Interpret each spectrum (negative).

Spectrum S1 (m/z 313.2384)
# DOMINANT
313.2387 [C18H33O4- (precursor)]
# MAJOR
183.1389 [C11H19O2-] 201.1133 [C10H17O4-]
# MINOR
75.0084 [C2H3O3-] 99.0812 [C6H11O-] 129.0916 [C7H13O2-] 171.1022 [C9H15O3-] 176.9008 195.1388 [C12H19O2-] 255.2326 [C16H31O2- (C2H2O2 lost)] 277.2171 [C18H29O2- (2 H2O lost)] 295.2278 [C18H31O3- (H2O lost)]
# TRACE
98.8763 102.9572 127.1132 [C8H15O-] 244.2312
-> The ion is C18H33O4-. (p = 1.00). tR 6.1 min. Energy setting: 30.

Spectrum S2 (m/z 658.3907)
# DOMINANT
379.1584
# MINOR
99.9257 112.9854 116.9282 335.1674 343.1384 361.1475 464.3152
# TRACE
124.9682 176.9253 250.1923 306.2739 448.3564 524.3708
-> No confident match or formula. tR 6.1 min. Energy setting: 30.

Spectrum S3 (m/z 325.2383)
# DOMINANT
279.2328 [C18H31O2- (CH2O2 lost)]
# TRACE
90.1220 94.8724 104.9538 112.0256 130.1347 209.1175 264.7139
-> The ion is C19H33O4-. (p = 0.99). tR 6.1 min. Energy setting: 30.

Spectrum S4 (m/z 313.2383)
# DOMINANT
201.1131 [C10H17O4-] 313.2383 [C18H33O4- (precursor)]
# MAJOR
183.1390 [C11H19O2-] 295.2273 [C18H31O3- (H2O lost)]
# MINOR
75.0085 [C2H3O3-] 99.0811 [C6H11O-] 127.1118 [C8H15O-] 129.0917 [C7H13O2-] 169.0502 171.1023 [C9H15O3-] 176.9007 176.9085 191.0491 255.2315 [C16H31O2- (C2H2O2 lost)] 274.0642 277.2173 [C18H29O2- (2 H2O lost)] 292.1835
# TRACE
257.2167
-> The ion is C18H33O4-. Possibly formed in the source. (p = 1.00). tR 6.2 min. Energy setting: 30.

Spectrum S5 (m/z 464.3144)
# DOMINANT
196.0380 [C5H11NO5P-] 464.3150 [C23H47NO6P- (precursor)]
# MAJOR
140.0117 [C2H7NO4P-] 267.2694 [C18H35O-]
# MINOR
78.9589 [O3P-] 403.2636 [C21H40O5P- (C2H7NO lost)]
# TRACE
92.0810 96.0514 118.0589 191.9459
-> The ion is C23H47NO6P-. (p = 1.00). tR 6.2 min. Energy setting: 30.

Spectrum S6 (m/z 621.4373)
# DOMINANT
171.1022 [C9H15O3-] 311.2239 [C18H31O4-]
# MAJOR
291.1974 [C18H27O3-] 293.2123 [C18H29O3-]
# MINOR
96.0007 191.0652 274.1083 343.2297 [C22H31O3-] 386.1956 [C19H30O8-•] 395.0172 410.9557 433.5194 617.9296
-> The ion is C36H61O8-. (p = 0.93). tR 6.2 min. Energy setting: 30.
Structure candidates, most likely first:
- Daucosterol, CCC(CCC(C)C1CCC2C3CC=C4CC(OC5OC(CO)C(O)C(O)C5O)CCC4(C)C3CCC12C)C(C)C as [M+HCOO]-: 0.15
- CCCCCC(=CCC=CCCCCCCCC(=O)OC(CCCCCCC=CCC=C(CCCCC)OO)C(=O)O)OO as [M-H]-: 0.04
- none of these: 0.81

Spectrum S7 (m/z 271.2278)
# DOMINANT
225.2222 [C15H29O- (CH2O2 lost)] 271.2283 [C16H31O3- (precursor)]
# MINOR
92.0517 100.9334 125.1152 243.0515
-> The ion is C16H31O3-. (p = 1.00). tR 6.3 min. Energy setting: 30.

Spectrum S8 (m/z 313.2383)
# DOMINANT
313.2383 [C18H33O4- (precursor)]
# MAJOR
183.1391 [C11H19O2-] 201.1132 [C10H17O4-]
# MINOR
75.0084 [C2H3O3-] 99.0813 [C6H11O-] 129.0919 [C7H13O2-] 171.1024 [C9H15O3-] 176.9001 176.9094 195.1385 [C12H19O2-] 255.2330 [C16H31O2- (C2H2O2 lost)] 277.2170 [C18H29O2- (2 H2O lost)] 295.2276 [C18H31O3- (H2O lost)]
# TRACE
127.1124 [C8H15O-] 181.9791 184.1704 186.9299
-> The ion is C18H33O4-. (p = 1.00). tR 6.3 min. Energy setting: 30.

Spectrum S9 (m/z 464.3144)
# DOMINANT
196.0380 [C5H11NO5P-] 464.3156 [C23H47NO6P- (precursor)]
# MAJOR
140.0114 [C2H7NO4P-] 267.2693 [C18H35O-]
# MINOR
78.9586 [O3P-] 91.0741 108.0126 191.9461 268.8618 277.9333 365.4357 403.2613 [C21H40O5P- (C2H7NO lost)] 405.1846 420.9325
-> The ion is C23H47NO6P-. (p = 1.00). tR 6.3 min. Energy setting: 30.

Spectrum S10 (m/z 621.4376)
# DOMINANT
171.1024 [C9H15O3-]
# MAJOR
78.0373 139.1122 [C9H15O-] 201.1130 [C10H17O4-] 291.1968 [C18H27O3-] 293.2127 [C18H29O3-] 311.2238 [C18H31O4-]
-> Ion formula probably C36H61O8-. (p = 0.71). tR 6.3 min. Energy setting: 30.

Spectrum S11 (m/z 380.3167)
# DOMINANT
116.0715 [C5H10NO2-]
# MAJOR
380.3165 [C23H42NO3- (precursor)]
# MINOR
99.9251 116.9280 174.9557 203.7755 336.3282 [C22H42NO- (CO2 lost)]
# TRACE
80.9053 81.9731 111.9741 117.9280 186.1795
-> Ion C23H42NO3-, likely [M-H]- of C23H43NO3; structure open. (p = 0.97). tR 6.4 min. Energy setting: 30.

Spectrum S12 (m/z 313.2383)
# DOMINANT
313.2383 [C18H33O4- (precursor)]
# MAJOR
183.1390 [C11H19O2-] 201.1132 [C10H17O4-]
# MINOR
75.0083 [C2H3O3-] 99.0811 [C6H11O-] 129.0919 [C7H13O2-] 155.1075 [C9H15O2-] 160.9621 171.1021 [C9H15O3-] 195.1386 [C12H19O2-] 255.2322 [C16H31O2- (C2H2O2 lost)] 277.2169 [C18H29O2- (2 H2O lost)] 295.2275 [C18H31O3- (H2O lost)]
# TRACE
123.1664 123.8872 127.1122 [C8H15O-] 176.8999 203.7567
-> Ion C18H33O4-, likely [M-H]- of C18H34O4; structure open. Likely class: Fatty Acyls. (p = 0.96). tR 6.4 min. Energy setting: 30.

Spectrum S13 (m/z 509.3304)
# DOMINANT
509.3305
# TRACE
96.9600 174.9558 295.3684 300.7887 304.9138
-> No annotation. tR 6.5 min. Energy setting: 30.

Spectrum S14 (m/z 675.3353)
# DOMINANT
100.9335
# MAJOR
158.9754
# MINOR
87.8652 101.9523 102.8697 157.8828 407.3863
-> No annotation. tR 6.5 min. Energy setting: 30.

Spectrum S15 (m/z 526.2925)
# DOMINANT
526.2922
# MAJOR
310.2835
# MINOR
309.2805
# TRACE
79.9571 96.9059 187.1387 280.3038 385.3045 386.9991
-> Unassigned. tR 6.5 min. Energy setting: 30.

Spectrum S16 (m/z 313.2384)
# DOMINANT
201.1132 [C10H17O4-] 313.2386 [C18H33O4- (precursor)]
# MAJOR
183.1390 [C11H19O2-]
# MINOR
75.0085 [C2H3O3-] 96.1339 129.0919 [C7H13O2-] 171.1023 [C9H15O3-] 176.9007 195.1389 [C12H19O2-] 209.0170 255.2327 [C16H31O2- (C2H2O2 lost)] 277.2176 [C18H29O2- (2 H2O lost)] 289.9848 295.2274 [C18H31O3- (H2O lost)]
# TRACE
100.9673 165.0924 [C10H13O2-] 176.9089 188.9045 231.2844 260.7984 302.7599
-> The ion is C18H33O4-. (p = 1.00). tR 6.5 min. Energy setting: 30.

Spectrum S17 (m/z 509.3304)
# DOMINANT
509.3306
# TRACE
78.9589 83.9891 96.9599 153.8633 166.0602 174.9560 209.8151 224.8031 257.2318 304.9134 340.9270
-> Unassigned. tR 6.6 min. Energy setting: 30.

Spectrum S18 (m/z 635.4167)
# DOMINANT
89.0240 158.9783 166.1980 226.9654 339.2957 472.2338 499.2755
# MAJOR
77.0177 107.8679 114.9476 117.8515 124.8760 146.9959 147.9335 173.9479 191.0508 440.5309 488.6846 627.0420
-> Unassigned. tR 6.6 min. Energy setting: 30.

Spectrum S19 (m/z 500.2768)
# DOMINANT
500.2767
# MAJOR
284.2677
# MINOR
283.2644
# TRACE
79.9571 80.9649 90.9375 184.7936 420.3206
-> Not annotated. tR 6.7 min. Energy setting: 30.

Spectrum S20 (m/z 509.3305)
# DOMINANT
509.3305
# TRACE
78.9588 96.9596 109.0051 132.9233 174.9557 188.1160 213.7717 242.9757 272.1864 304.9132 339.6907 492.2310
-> No confident match or formula. tR 6.7 min. Energy setting: 30.

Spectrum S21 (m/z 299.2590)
# DOMINANT
253.2536 [C17H33O- (CH2O2 lost)] 299.2592 [C18H35O3- (precursor)]
# MINOR
94.9250
# TRACE
81.9088 169.0020 206.0257
-> The ion is C18H35O3-. (p = 1.00). tR 6.7 min. Energy setting: 30.

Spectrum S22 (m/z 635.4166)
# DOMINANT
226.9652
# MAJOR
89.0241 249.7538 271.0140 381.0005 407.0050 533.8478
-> Not annotated. tR 6.7 min. Energy setting: 30.

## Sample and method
Species: Helicoverpa armigera
Acquired on: Thermo Fusion Tribrid Orbitrap
Study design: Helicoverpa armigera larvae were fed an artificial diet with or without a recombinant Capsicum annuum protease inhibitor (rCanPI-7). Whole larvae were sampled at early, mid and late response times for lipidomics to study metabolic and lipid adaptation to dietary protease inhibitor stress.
This injection: method: negative mode; time: late response (48 h); material: whole larvae; medium: artificial diet; treatment: artificial diet (control)
Dataset: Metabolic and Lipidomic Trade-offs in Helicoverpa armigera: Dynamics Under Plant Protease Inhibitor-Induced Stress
